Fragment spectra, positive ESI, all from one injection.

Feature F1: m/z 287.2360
mass: 91.056, i: 6
mass: 95.075, i: 6
mass: 103.054, i: 10, assignment: C8H7+
mass: 105.069, i: 100, assignment: C8H9+
mass: 107.091, i: 6
mass: 115.053, i: 11
mass: 117.070, i: 10, assignment: C9H9+
mass: 129.072, i: 34
mass: 131.088, i: 16
mass: 142.078, i: 9
mass: 143.088, i: 10
mass: 145.103, i: 22
mass: 149.134, i: 6
mass: 157.103, i: 8
mass: 173.126, i: 8
mass: 199.136, i: 7
mass: 213.138, i: 6
mass: 241.195, i: 6, assignment: C18H25+ (loss of C2H6O)
Annotation?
The ion is C20H31O+. (p = 0.99). Eluted at 493 s.

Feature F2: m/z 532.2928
mass: 126.022, i: 100, assignment: C2H8NO3S+
mass: 147.117, i: 17, assignment: C11H15+
mass: 157.101, i: 19, assignment: C12H13+
mass: 159.115, i: 22
mass: 197.135, i: 16, assignment: C12H21S+
mass: 199.147, i: 19, assignment: C15H19+
mass: 208.062, i: 55
mass: 211.147, i: 18, assignment: C16H19+
mass: 317.226, i: 15, assignment: C24H29+
mass: 333.220, i: 15, assignment: C24H29O+
mass: 335.238, i: 68, assignment: C24H31O+
mass: 336.239, i: 13
mass: 337.253, i: 14, assignment: C24H33O+
mass: 353.247, i: 38, assignment: C24H33O2+
mass: 460.255, i: 24
mass: 462.268, i: 17
mass: 476.246, i: 15
mass: 478.260, i: 18
Which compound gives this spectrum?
The ion is C26H46NO8S+. Likely class: Steroids and steroid derivatives. (p = 0.99). Eluted at 238 s.

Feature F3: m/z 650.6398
mass: 109.104, i: 6
mass: 165.078, i: 6
mass: 240.087, i: 6
mass: 252.227, i: 7
mass: 252.266, i: 14
mass: 264.267, i: 100, assignment: C18H34N+
mass: 265.269, i: 18
mass: 266.271, i: 7
mass: 282.279, i: 20, assignment: C18H36NO+
mass: 291.234, i: 5
mass: 313.298, i: 6
mass: 368.387, i: 7, assignment: C24H50NO+
mass: 370.314, i: 7
mass: 433.283, i: 6
Best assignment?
ceramide; Cer 18:1;O2/24:0; C42H83NO3; [M+H]+. Eluted at 643 s.

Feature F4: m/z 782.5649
mass: 86.095, i: 20, assignment: C5H12N+
mass: 87.106, i: 8
mass: 97.069, i: 8
mass: 101.070, i: 14
mass: 124.092, i: 10
mass: 146.981, i: 100, assignment: C2H5NaO4P+
mass: 184.044, i: 10
mass: 184.073, i: 80
mass: 419.272, i: 6
mass: 577.518, i: 17
mass: 578.530, i: 15, assignment: C40H68NO+
mass: 599.497, i: 39
mass: 600.459, i: 7
mass: 601.551, i: 8, assignment: C38H74NaO3+
mass: 721.572, i: 6
mass: 723.484, i: 23
mass: 724.510, i: 21
mass: 782.575, i: 39, assignment: precursor
What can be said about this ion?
Likely formula C42H82NO8P ([M+Na]+, ion C42H82NNaO8P+). Likely class: Glycerophospholipids. (p = 0.90). Eluted at 751 s.

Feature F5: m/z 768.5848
mass: 133.102, i: 9, assignment: C10H13+
mass: 149.097, i: 5, assignment: C10H13O+
mass: 155.109, i: 10
mass: 173.115, i: 6
mass: 184.072, i: 100
mass: 185.063, i: 6
mass: 214.991, i: 6
mass: 228.992, i: 13
mass: 339.294, i: 9
mass: 369.347, i: 12
mass: 468.381, i: 6, assignment: C24H55NO5P+
mass: 493.388, i: 6
mass: 546.430, i: 6, assignment: C30H61NO5P+
mass: 577.521, i: 7, assignment: C37H69O4+
mass: 589.477, i: 6, assignment: C37H66O3P+
mass: 625.534, i: 6, assignment: C38H74O4P+
mass: 627.522, i: 11
Best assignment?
Level 3: PC O-36:4 | C44H82NO7P | [M+H]+. Eluted at 620 s.

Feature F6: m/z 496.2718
mass: 107.086, i: 17
mass: 126.021, i: 100, assignment: C2H8NO3S+
mass: 133.101, i: 19, assignment: C10H13+
mass: 147.118, i: 15, assignment: C11H15+
mass: 159.113, i: 18
mass: 173.134, i: 17
mass: 175.109, i: 14
mass: 189.127, i: 14, assignment: C13H17O+
mass: 197.134, i: 17
mass: 199.148, i: 14, assignment: C15H19+
mass: 208.063, i: 28, assignment: C7H14NO4S+
mass: 211.149, i: 16, assignment: C16H19+
mass: 213.164, i: 20, assignment: C16H21+
mass: 335.237, i: 35, assignment: C24H31O+
mass: 336.239, i: 15
mass: 337.254, i: 23, assignment: C21H37OS+
mass: 353.247, i: 22, assignment: C24H33O2+
mass: 462.262, i: 14
What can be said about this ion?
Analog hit: taurohyocholic acid | CC(CCC(=O)NCCS(=O)(=O)O)C1CCC2C3C(O)C(O)C4CC(O)CCC4(C)C3CCC12C | [M+H-2H2O]+ | delta +15.9949 | +O. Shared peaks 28, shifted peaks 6. That gives C26H42NO6S+. Treat the relationship as a lead only. Eluted at 239 s.

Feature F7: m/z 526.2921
mass: 91.053, i: 22, assignment: C7H7+
mass: 93.069, i: 18
mass: 95.085, i: 14, assignment: C7H11+
mass: 98.984, i: 24, assignment: H4O4P+
mass: 105.069, i: 17, assignment: C8H9+
mass: 107.085, i: 13, assignment: C8H11+
mass: 117.069, i: 19, assignment: C9H9+
mass: 129.067, i: 15
mass: 131.085, i: 29, assignment: C10H11+
mass: 133.101, i: 24, assignment: C10H13+
mass: 143.087, i: 17
mass: 145.100, i: 18, assignment: C11H13+
mass: 159.118, i: 18
mass: 171.116, i: 17, assignment: C13H15+
mass: 173.021, i: 13, assignment: C3H10O6P+
mass: 354.279, i: 25, assignment: C24H36NO+
mass: 385.274, i: 100, assignment: C25H37O3+
mass: 386.279, i: 27
Annotation?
The ion is C27H45NO7P+. Likely class: Glycerophospholipids. (p = 1.00). Eluted at 384 s.

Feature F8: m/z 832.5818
mass: 146.980, i: 14
mass: 184.073, i: 100
mass: 185.077, i: 8
mass: 268.001, i: 3
mass: 284.010, i: 3
mass: 649.514, i: 7, assignment: C36H74O7P+
mass: 650.526, i: 3
mass: 773.500, i: 5
mass: 774.516, i: 3
mass: 775.515, i: 3
mass: 830.547, i: 4
mass: 832.575, i: 10, assignment: precursor
What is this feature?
Likely formula C48H82NO8P ([M+H]+, ion C48H83NO8P+). Likely class: Glycerophospholipids. (p = 0.94). Eluted at 561 s.

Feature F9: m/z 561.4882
mass: 95.085, i: 100, assignment: C7H11+
mass: 97.102, i: 73, assignment: C7H13+
mass: 107.086, i: 53, assignment: C8H11+
mass: 109.102, i: 77
mass: 119.084, i: 41
mass: 121.102, i: 48, assignment: C9H13+
mass: 133.101, i: 91, assignment: C10H13+
mass: 135.116, i: 51, assignment: C10H15+
mass: 137.131, i: 42
mass: 147.117, i: 72, assignment: C11H15+
mass: 149.133, i: 53, assignment: C11H17+
mass: 161.131, i: 70, assignment: C12H17+
mass: 163.147, i: 41, assignment: C12H19+
mass: 175.147, i: 60, assignment: C13H19+
mass: 193.156, i: 41
mass: 245.224, i: 96
mass: 263.233, i: 87
mass: 561.485, i: 43, assignment: precursor
Annotation?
The ion is C36H65O4+. Likely class: Fatty Acyls. (p = 1.00). Eluted at 498 s.

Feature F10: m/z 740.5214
mass: 87.097, i: 6
mass: 149.129, i: 14
mass: 161.139, i: 6
mass: 184.072, i: 100
mass: 185.076, i: 24
mass: 186.076, i: 19
mass: 239.243, i: 8
mass: 313.274, i: 15, assignment: C19H37O3+
mass: 369.350, i: 22, assignment: C27H45+
mass: 370.351, i: 9
mass: 463.327, i: 6
mass: 479.329, i: 6, assignment: C28H48O4P+
mass: 599.499, i: 11
mass: 600.520, i: 6
mass: 701.536, i: 5
Best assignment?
The ion is C41H75NO8P+. Likely class: Glycerophospholipids. (p = 0.97). Eluted at 585 s.

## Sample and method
Species: Mus musculus
MS platform: maXis
Study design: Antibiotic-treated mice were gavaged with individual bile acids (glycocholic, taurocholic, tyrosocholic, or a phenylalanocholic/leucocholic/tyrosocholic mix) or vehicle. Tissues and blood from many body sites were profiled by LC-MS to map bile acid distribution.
Sample metadata: extract: methanol-water (7:3); material: blood; method: C18 reverse phase, ESI positive, maXis Impact HD; health: healthy; background: antibiotic treated (ampicillin, vancomycin, neomycin, metronidazole); treatment: gavage of Taurocholic acid
Data set: Antibiotic Mice All Tissue
